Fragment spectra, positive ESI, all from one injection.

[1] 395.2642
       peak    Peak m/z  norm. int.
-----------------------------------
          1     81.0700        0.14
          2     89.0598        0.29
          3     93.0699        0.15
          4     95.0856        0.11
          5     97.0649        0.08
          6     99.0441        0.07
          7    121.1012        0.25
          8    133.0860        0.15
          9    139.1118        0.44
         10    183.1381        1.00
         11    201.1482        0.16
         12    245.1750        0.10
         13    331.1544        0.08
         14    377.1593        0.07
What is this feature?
C19H39O8+; most likely C19H38O8 as [M+H]+. No structure assigned. Likely class: Fatty Acyls. (p = 0.95). tR 6.7 min.
Chance of each structure for C19H38O8 [M+H]+: O=C(CCCCCCCCO)OCCOCCOCCOCCOCCO (in silico) (14%); something else (86%)
Assigned peaks: 81.0700 C6H9+; 89.0598 C4H9O2+; 93.0699 C7H9+; 95.0856 C7H11+; 97.0649 C6H9O+; 99.0441 C5H7O2+; 121.1012 C9H13+; 133.0860 C6H13O3+; 139.1118 C9H15O+; 183.1381 C11H19O2+; 201.1482 C11H21O3+; 245.1750 C13H25O4+

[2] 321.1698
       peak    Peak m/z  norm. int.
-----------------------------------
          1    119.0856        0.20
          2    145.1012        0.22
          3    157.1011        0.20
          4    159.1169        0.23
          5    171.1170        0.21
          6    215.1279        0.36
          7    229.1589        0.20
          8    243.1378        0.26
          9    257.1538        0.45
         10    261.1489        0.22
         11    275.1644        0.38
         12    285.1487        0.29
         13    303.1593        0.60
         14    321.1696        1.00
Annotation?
C18H25O5+; most likely C18H24O5 as [M+H]+. No structure assigned. (p = 0.85). tR 6.8 min.
Assigned peaks: 119.0856 C9H11+; 145.1012 C11H13+; 157.1011 C12H13+; 159.1169 C12H15+; 171.1170 C13H15+; 215.1279 C11H19O4+; 229.1589 C16H21O+; 243.1378 C16H19O2+; 257.1538 C17H21O2+; 261.1489 C16H21O3+; 275.1644 C17H23O3+; 285.1487 C18H21O3+; 303.1593 C18H23O4+; 321.1696 C18H25O5+ (precursor)

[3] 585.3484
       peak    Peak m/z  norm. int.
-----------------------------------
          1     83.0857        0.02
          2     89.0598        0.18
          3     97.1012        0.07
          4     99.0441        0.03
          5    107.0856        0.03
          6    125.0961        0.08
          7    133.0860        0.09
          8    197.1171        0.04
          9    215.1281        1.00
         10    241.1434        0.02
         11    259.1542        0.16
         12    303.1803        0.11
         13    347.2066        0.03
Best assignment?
C27H53O13+; most likely C27H52O13 as [M+H]+. No structure assigned. (p = 0.94). tR 6.8 min.
Chance of each structure for C27H52O13 [M+H]+: O=C(O)CCCCCCCC(=O)OCCOCCOCCOCCOCCOCCOCCOCCOCCO (in silico) (9%); O=C(CCCCCCCC(=O)OCCOCCOCCOCCOCCO)OCCOCCOCCOCCO (in silico) (8%); something else (83%)
Assigned peaks: 89.0598 C4H9O2+; 97.1012 C7H13+; 125.0961 C8H13O+; 133.0860 C6H13O3+; 215.1281 C11H19O4+; 259.1542 C13H23O5+; 303.1803 C15H27O6+

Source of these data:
Source given for the study: environmental samples
MS platform: Q Exactive
Preparation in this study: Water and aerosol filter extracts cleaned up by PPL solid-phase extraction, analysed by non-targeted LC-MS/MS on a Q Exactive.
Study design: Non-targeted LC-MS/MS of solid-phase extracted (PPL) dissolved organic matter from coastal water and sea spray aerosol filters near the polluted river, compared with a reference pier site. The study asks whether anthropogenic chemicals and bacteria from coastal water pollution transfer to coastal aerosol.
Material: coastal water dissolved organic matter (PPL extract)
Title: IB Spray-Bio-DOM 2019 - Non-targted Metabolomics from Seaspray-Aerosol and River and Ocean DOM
